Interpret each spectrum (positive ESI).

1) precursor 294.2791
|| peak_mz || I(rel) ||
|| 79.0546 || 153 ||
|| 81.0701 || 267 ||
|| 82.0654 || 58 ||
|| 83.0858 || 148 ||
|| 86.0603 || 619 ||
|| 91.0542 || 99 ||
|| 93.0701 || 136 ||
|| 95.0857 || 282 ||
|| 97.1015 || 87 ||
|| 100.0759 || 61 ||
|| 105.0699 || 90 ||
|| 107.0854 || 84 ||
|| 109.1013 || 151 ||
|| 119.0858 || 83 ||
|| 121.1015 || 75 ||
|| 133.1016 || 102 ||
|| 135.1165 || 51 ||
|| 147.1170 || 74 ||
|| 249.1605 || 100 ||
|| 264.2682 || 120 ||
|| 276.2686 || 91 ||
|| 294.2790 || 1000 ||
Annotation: Ion formula C19H36NO+; adduct and structure open. (p = 0.99). Observed at 10.0 min.
Peak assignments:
79.0546 C6H7+
81.0701 C6H9+
82.0654 C5H8N+
83.0858 C6H11+
86.0603 C4H8NO+
91.0542 C7H7+
93.0701 C7H9+
95.0857 C7H11+
97.1015 C7H13+
100.0759 C5H10NO+
105.0699 C8H9+
107.0854 C8H11+
109.1013 C8H13+
119.0858 C9H11+
121.1015 C9H13+
133.1016 C10H13+
135.1165 C10H15+
147.1170 C11H15+
264.2682 C18H34N+ loss of CH2O
276.2686 C19H34N+ loss of H2O
294.2790 C19H36NO+ precursor

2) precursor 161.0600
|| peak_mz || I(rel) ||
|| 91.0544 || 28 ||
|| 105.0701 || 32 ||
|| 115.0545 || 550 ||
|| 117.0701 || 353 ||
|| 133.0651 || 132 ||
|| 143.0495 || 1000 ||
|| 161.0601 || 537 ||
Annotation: Ion C10H9O2+, likely [M+H]+ of C10H8O2; structure open. (p = 0.88). Observed at 10.0 min.
Peak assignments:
115.0545 C9H7+ loss of CH2O2
117.0701 C9H9+ loss of CO2
133.0651 C9H9O+ loss of CO
143.0495 C10H7O+ loss of H2O
161.0601 C10H9O2+ precursor

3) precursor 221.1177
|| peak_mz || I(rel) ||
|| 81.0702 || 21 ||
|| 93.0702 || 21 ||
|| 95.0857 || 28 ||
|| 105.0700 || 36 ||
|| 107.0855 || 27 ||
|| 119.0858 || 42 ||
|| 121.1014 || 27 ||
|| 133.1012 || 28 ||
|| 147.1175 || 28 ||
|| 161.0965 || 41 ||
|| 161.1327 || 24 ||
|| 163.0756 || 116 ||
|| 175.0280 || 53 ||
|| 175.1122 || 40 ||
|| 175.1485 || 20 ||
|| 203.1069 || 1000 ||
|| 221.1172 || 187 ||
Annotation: Ion C13H17O3+, likely [M+H]+ of C13H16O3; structure open. (p = 0.89). Observed at 10.1 min.
Peak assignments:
119.0858 C9H11+
161.0965 C11H13O+ loss of C2H4O2
163.0756 C10H11O2+ loss of C3H6O
203.1069 C13H15O2+ loss of H2O
221.1172 C13H17O3+ precursor

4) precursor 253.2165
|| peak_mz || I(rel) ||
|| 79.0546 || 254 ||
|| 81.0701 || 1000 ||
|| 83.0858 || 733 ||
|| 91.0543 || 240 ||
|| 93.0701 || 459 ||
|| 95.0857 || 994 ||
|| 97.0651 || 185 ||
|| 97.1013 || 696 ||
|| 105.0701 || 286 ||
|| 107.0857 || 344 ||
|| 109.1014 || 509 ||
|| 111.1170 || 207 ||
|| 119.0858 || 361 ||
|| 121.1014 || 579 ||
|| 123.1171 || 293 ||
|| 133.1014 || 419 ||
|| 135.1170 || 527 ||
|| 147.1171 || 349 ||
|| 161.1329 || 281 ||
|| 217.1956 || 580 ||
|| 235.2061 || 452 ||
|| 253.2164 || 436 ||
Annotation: Ion formula C16H29O2+; adduct and structure open. Likely class: Fatty Acyls. (p = 1.00). Observed at 10.2 min.
Peak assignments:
79.0546 C6H7+
81.0701 C6H9+
83.0858 C6H11+
91.0543 C7H7+
93.0701 C7H9+
95.0857 C7H11+
97.0651 C6H9O+
97.1013 C7H13+
105.0701 C8H9+
107.0857 C8H11+
109.1014 C8H13+
111.1170 C8H15+
119.0858 C9H11+
121.1014 C9H13+
123.1171 C9H15+
133.1014 C10H13+
135.1170 C10H15+
217.1956 C16H25+ loss of 2 H2O
235.2061 C16H27O+ loss of H2O
253.2164 C16H29O2+ precursor

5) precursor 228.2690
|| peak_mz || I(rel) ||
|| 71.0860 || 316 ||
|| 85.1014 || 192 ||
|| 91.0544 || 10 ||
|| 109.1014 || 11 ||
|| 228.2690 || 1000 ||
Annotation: Ion formula C15H34N+; adduct and structure open. Likely class: Organonitrogen compounds. (p = 1.00). Observed at 10.3 min.
Peak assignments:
71.0860 C5H11+
85.1014 C6H13+
228.2690 C15H34N+ precursor

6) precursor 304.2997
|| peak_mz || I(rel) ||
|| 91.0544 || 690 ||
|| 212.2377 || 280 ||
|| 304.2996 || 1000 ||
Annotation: Benzododecinium, CCCCCCCCCCCC[N+](C)(C)Cc1ccccc1 or a close isomer (C21H38N, [M]+). Likely class: Benzene and substituted derivatives. (p = 0.97). Observed at 10.3 min.
Possible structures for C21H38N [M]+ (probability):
Benzododecinium, CCCCCCCCCCCC[N+](C)(C)Cc1ccccc1: 97%
none of these: 3%
Peak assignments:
91.0544 C7H7+
212.2377 C14H30N+ loss of C7H8
304.2996 C21H38N+ precursor

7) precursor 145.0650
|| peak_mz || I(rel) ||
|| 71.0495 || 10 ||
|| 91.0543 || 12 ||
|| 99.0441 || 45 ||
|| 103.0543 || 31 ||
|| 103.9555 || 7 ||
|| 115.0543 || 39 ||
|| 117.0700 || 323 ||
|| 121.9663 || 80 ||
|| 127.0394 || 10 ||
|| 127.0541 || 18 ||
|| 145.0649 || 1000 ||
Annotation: Ion formula C10H9O+; adduct and structure open. (p = 1.00). Observed at 10.3 min.
Peak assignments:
103.0543 C8H7+ loss of C2H2O
115.0543 C9H7+ loss of CH2O
117.0700 C9H9+ loss of CO
127.0541 C10H7+ loss of H2O
145.0649 C10H9O+ precursor

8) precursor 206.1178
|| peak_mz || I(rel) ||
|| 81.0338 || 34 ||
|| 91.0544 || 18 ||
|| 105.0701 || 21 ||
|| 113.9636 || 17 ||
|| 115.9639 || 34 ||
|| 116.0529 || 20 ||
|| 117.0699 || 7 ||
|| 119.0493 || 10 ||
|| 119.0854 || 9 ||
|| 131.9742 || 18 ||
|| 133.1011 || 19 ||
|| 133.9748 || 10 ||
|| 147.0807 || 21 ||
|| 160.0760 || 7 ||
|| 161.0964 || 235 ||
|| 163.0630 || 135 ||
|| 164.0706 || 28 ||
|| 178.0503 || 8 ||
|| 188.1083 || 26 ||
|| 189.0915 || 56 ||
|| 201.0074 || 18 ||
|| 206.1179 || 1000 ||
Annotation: Ion formula C12H16NO2+; adduct and structure open. (p = 1.00). Observed at 10.3 min.
Peak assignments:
81.0338 C5H5O+
91.0544 C7H7+
105.0701 C8H9+
119.0493 C8H7O+ loss of C4H9NO
133.1011 C10H13+ loss of C2H3NO2
147.0807 C10H11O+ loss of C2H5NO
161.0964 C11H13O+ loss of CH3NO
163.0630 C9H9NO2+•
164.0706 C9H10NO2+ loss of C3H6
188.1083 C12H14NO+ loss of H2O
189.0915 C12H13O2+ loss of NH3
206.1179 C12H16NO2+ precursor

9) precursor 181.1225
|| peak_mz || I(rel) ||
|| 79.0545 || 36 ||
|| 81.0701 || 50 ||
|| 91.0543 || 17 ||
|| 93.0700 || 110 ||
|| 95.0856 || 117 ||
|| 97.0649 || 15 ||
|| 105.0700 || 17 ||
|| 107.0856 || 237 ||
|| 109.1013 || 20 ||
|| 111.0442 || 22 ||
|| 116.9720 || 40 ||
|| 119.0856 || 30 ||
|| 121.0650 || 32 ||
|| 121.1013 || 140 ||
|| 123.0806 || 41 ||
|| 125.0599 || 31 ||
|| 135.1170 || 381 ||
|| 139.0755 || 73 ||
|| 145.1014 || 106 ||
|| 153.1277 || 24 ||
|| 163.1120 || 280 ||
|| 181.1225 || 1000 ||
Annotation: C11H16O2, seen as [M+H]+. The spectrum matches Dihydroactinidiolide, CC1(C)CCCC2(C)OC(=O)C=C12 (MSI level 2). Observed at 10.4 min.
Peak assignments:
79.0545 C6H7+
81.0701 C6H9+
91.0543 C7H7+ loss of C4H10O2
93.0700 C7H9+ loss of C4H8O2
95.0856 C7H11+ loss of C4H6O2
97.0649 C6H9O+ loss of C5H8O
105.0700 C8H9+ loss of C3H8O2
107.0856 C8H11+ loss of C3H6O2
109.1013 C8H13+ loss of C3H4O2
111.0442 C6H7O2+ loss of C5H10
119.0856 C9H11+ loss of C2H6O2
121.0650 C8H9O+ loss of C3H8O
121.1013 C9H13+ loss of C2H4O2
123.0806 C8H11O+ loss of C3H6O
125.0599 C7H9O2+ loss of C4H8
135.1170 C10H15+ loss of CH2O2
139.0755 C8H11O2+ loss of C3H6
145.1014 C11H13+ loss of 2 H2O
153.1277 C10H17O+ loss of CO
163.1120 C11H15O+ loss of H2O
181.1225 C11H17O2+ precursor

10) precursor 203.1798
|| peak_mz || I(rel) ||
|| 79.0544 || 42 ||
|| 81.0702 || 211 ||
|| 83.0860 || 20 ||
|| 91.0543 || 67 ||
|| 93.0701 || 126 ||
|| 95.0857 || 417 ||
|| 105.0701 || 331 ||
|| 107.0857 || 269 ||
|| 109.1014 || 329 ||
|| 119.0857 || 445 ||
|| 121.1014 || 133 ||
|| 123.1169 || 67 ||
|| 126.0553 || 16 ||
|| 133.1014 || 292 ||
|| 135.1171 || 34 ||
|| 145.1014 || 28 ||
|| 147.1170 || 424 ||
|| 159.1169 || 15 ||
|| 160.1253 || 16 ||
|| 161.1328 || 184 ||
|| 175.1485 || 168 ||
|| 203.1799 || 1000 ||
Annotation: Ion formula C15H23+; adduct and structure open. (p = 1.00). Observed at 10.5 min.
Peak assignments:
79.0544 C6H7+
81.0702 C6H9+
83.0860 C6H11+
91.0543 C7H7+
93.0701 C7H9+
95.0857 C7H11+
105.0701 C8H9+ loss of C7H14
107.0857 C8H11+ loss of C7H12
109.1014 C8H13+ loss of C7H10
119.0857 C9H11+ loss of C6H12
121.1014 C9H13+ loss of C6H10
123.1169 C9H15+ loss of C6H8
133.1014 C10H13+ loss of C5H10
135.1171 C10H15+ loss of C5H8
145.1014 C11H13+ loss of C4H10
147.1170 C11H15+ loss of C4H8
161.1328 C12H17+ loss of C3H6
175.1485 C13H19+ loss of C2H4
203.1799 C15H23+ precursor

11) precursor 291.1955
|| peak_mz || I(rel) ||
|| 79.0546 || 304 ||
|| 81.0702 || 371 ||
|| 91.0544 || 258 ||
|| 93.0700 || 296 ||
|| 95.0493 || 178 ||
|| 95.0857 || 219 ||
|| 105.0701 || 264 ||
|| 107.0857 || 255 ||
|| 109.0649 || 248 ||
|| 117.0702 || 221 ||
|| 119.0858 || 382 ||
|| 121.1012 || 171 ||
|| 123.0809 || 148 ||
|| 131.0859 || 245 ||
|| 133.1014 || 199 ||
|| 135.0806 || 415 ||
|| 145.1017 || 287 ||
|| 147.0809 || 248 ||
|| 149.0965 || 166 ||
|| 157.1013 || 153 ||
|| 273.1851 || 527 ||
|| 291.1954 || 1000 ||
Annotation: Level 3: related to the [M+H]+ ion of 8-[3-oxo-2-[(E)-pent-2-enyl]cyclopenten-1-yl]octanoic acid, CCC=CCC1=C(CCCCCCCC(=O)O)CCC1=O, with -H2 (-2.0157 Da). Likely C18H26O3, observed as [M+H]+. Reads as two fewer hydrogens (one more ring or double bond). The scaffold is a hypothesis. Observed at 10.5 min.
Peak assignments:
79.0546 C6H7+
81.0702 C6H9+
91.0544 C7H7+
93.0700 C7H9+
95.0493 C6H7O+
95.0857 C7H11+
105.0701 C8H9+
107.0857 C8H11+
109.0649 C7H9O+
117.0702 C9H9+
119.0858 C9H11+
121.1012 C9H13+
123.0809 C8H11O+
131.0859 C10H11+
133.1014 C10H13+
135.0806 C9H11O+
145.1017 C11H13+
147.0809 C10H11O+
149.0965 C10H13O+
157.1013 C12H13+
273.1851 C18H25O2+ loss of H2O
291.1954 C18H27O3+ precursor

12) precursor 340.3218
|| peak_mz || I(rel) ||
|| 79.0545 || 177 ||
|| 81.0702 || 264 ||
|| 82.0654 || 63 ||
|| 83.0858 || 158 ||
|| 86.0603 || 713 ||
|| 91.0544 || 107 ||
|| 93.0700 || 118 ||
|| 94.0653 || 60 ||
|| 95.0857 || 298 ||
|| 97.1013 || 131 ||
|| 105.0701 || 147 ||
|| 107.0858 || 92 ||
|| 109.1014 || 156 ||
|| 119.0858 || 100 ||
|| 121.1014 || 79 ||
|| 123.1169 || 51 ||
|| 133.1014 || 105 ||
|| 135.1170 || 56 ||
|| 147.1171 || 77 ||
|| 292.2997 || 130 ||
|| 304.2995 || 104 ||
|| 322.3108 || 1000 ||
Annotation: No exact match. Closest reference: SPB 17:1;O2 ([M+H]+ 286.2741), shifted by +54.0470 (+C4H6). Formula C21H41NO2, [M+H]+. Treat the relationship as a lead only. Observed at 10.6 min.
Peak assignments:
79.0545 C6H7+
81.0702 C6H9+
82.0654 C5H8N+
83.0858 C6H11+
86.0603 C4H8NO+
91.0544 C7H7+
93.0700 C7H9+
94.0653 C6H8N+
95.0857 C7H11+
97.1013 C7H13+
105.0701 C8H9+
107.0858 C8H11+
109.1014 C8H13+
121.1014 C9H13+
123.1169 C9H15+
133.1014 C10H13+
135.1170 C10H15+
147.1171 C11H15+
292.2997 C20H38N+ loss of CH4O2
304.2995 C21H38N+ loss of 2 H2O
322.3108 C21H40NO+ loss of H2O

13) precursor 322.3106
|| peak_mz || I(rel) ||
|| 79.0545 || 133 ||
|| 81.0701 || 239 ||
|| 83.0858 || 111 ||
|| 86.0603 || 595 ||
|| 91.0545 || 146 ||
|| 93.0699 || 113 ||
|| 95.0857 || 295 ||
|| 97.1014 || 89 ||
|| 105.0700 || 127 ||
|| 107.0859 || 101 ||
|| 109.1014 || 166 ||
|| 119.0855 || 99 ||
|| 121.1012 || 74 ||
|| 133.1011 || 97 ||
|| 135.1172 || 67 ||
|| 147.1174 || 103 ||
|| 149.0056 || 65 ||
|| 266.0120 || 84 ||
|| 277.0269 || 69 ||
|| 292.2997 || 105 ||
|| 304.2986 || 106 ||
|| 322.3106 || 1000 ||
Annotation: Ion formula C21H40NO+; adduct and structure open. (p = 0.97). Observed at 10.6 min.
Peak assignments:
79.0545 C6H7+
81.0701 C6H9+
83.0858 C6H11+
86.0603 C4H8NO+
91.0545 C7H7+
93.0699 C7H9+
95.0857 C7H11+
97.1014 C7H13+
105.0700 C8H9+
107.0859 C8H11+
109.1014 C8H13+
119.0855 C9H11+
121.1012 C9H13+
133.1011 C10H13+
135.1172 C10H15+
147.1174 C11H15+
292.2997 C20H38N+ loss of CH2O
322.3106 C21H40NO+ precursor

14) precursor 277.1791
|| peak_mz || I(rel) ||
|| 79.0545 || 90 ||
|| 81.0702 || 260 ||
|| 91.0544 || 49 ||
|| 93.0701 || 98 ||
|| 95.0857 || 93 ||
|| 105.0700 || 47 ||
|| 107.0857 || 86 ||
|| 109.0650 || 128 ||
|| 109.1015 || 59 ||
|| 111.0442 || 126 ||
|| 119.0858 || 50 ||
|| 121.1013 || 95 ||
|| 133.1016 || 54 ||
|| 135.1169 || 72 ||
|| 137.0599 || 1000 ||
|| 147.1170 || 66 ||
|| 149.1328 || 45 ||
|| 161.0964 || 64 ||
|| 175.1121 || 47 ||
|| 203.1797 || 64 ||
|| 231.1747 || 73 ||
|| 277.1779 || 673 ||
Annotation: Unassigned. Observed at 10.7 min.

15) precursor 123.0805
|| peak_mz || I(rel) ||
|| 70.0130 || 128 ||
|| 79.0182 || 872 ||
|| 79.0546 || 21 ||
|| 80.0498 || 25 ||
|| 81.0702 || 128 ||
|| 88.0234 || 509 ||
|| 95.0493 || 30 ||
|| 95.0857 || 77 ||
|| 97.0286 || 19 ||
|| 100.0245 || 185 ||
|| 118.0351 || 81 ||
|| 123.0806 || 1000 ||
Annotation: Ion C8H11O+, likely [M+H]+ of C8H10O; structure open. (p = 0.99). Observed at 10.7 min.
Possible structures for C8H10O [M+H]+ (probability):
4-Ethylphenol, CCc1ccc(O)cc1: 13%
1-Phenylethanol, CC(O)c1ccccc1: 5%
2-Methylbenzyl alcohol, Cc1ccccc1CO: 4%
2,6-Xylenol, Cc1cccc(C)c1O: 3%
none of these: 75%
Peak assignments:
79.0182 C5H3O+ loss of C3H8
81.0702 C6H9+ loss of C2H2O
95.0857 C7H11+ loss of CO
123.0806 C8H11O+ precursor

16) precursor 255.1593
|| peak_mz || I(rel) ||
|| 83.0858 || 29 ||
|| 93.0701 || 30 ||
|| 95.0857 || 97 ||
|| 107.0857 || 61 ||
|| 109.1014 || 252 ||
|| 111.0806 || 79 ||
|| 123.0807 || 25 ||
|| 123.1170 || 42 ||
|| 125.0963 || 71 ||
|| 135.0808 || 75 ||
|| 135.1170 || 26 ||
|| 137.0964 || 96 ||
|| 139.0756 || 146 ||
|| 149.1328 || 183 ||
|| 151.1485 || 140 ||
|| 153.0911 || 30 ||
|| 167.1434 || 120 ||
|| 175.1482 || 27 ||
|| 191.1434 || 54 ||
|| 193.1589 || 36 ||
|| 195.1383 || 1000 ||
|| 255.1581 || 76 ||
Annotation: Ion formula C14H23O4+; adduct and structure open. (p = 0.99). Observed at 10.7 min.
Peak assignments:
95.0857 C7H11+
107.0857 C8H11+
109.1014 C8H13+
111.0806 C7H11O+
123.1170 C9H15+
125.0963 C8H13O+
135.0808 C9H11O+
137.0964 C9H13O+
139.0756 C8H11O2+
149.1328 C11H17+
151.1485 C11H19+
167.1434 C11H19O+ loss of C3H4O3
191.1434 C13H19O+ loss of CH2O2 + H2O
195.1383 C12H19O2+ loss of C2H4O2
255.1581 C14H23O4+ precursor

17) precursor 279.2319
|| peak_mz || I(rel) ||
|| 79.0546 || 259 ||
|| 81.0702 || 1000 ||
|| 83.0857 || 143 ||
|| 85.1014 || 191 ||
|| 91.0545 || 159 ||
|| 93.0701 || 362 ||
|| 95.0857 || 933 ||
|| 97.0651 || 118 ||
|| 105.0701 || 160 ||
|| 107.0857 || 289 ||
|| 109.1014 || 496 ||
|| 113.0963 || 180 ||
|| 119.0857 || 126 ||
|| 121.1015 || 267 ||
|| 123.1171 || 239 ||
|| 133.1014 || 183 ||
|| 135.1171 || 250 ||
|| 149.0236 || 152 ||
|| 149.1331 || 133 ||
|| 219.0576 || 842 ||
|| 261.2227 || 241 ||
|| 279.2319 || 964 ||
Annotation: Ion formula C18H31O2+; adduct and structure open. (p = 1.00). Observed at 10.7 min.
Peak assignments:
79.0546 C6H7+
81.0702 C6H9+
83.0857 C6H11+
85.1014 C6H13+
91.0545 C7H7+
93.0701 C7H9+
95.0857 C7H11+
97.0651 C6H9O+
105.0701 C8H9+
107.0857 C8H11+
109.1014 C8H13+
113.0963 C7H13O+
119.0857 C9H11+
121.1015 C9H13+
123.1171 C9H15+
133.1014 C10H13+
135.1171 C10H15+
149.1331 C11H17+
261.2227 C18H29O+ loss of H2O
279.2319 C18H31O2+ precursor

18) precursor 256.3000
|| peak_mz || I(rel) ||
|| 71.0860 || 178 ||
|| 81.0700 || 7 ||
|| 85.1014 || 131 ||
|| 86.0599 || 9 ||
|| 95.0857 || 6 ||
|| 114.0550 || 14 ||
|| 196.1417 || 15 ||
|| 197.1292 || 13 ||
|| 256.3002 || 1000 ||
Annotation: Ion formula C17H38N+; adduct and structure open. Likely class: Organonitrogen compounds. (p = 1.00). Observed at 10.8 min.
Peak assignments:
71.0860 C5H11+
85.1014 C6H13+
256.3002 C17H38N+ precursor

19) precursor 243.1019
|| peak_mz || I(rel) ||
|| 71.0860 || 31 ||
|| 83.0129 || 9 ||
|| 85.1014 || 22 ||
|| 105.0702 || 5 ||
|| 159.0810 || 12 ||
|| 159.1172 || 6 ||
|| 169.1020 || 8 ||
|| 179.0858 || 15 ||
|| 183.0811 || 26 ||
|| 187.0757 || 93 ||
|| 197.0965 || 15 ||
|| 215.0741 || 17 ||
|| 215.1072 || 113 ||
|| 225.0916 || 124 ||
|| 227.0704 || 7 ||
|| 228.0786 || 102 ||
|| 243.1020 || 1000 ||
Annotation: Ion formula C15H15O3+; adduct and structure open. (p = 1.00). Observed at 10.8 min.
Peak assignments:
83.0129 C4H3O2+
105.0702 C8H9+
159.0810 C11H11O+ loss of C4H4O2
159.1172 C12H15+ loss of C3O3
169.1020 C13H13+ loss of C2H2O3
179.0858 C14H11+ loss of CH2O2 + H2O
183.0811 C13H11O+ loss of C2H4O2
187.0757 C12H11O2+ loss of C3H4O
197.0965 C14H13O+ loss of CH2O2
215.1072 C14H15O2+ loss of CO
225.0916 C15H13O2+ loss of H2O
227.0704 C14H11O3+ loss of CH4
228.0786 C14H12O3+•
243.1020 C15H15O3+ precursor

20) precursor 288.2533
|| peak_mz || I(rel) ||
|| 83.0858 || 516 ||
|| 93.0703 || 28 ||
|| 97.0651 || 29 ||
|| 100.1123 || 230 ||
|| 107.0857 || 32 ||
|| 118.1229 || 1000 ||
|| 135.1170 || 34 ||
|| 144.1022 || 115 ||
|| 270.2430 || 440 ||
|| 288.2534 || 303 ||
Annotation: Ion C16H34NO3+, likely [M+H]+ of C16H33NO3; structure open. Likely class: Fatty Acyls. (p = 1.00). Observed at 10.9 min.
Peak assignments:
83.0858 C6H11+
100.1123 C6H14N+
118.1229 C6H16NO+
144.1022 C7H14NO2+
270.2430 C16H32NO2+ loss of H2O
288.2534 C16H34NO3+ precursor

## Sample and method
Source given for the study: Solanum lycopersicum
Mass spectrometer: Q Exactive
Study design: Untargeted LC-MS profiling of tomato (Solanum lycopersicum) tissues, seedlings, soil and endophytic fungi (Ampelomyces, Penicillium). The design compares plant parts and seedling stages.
Sample metadata: material: soil; extract: methanol-water (1:1); method: Scherzo column, positive ESI, Q Exactive
Title: Tomato Endophyte Positive Mode
Tags: Tomato, Endophyte
Repository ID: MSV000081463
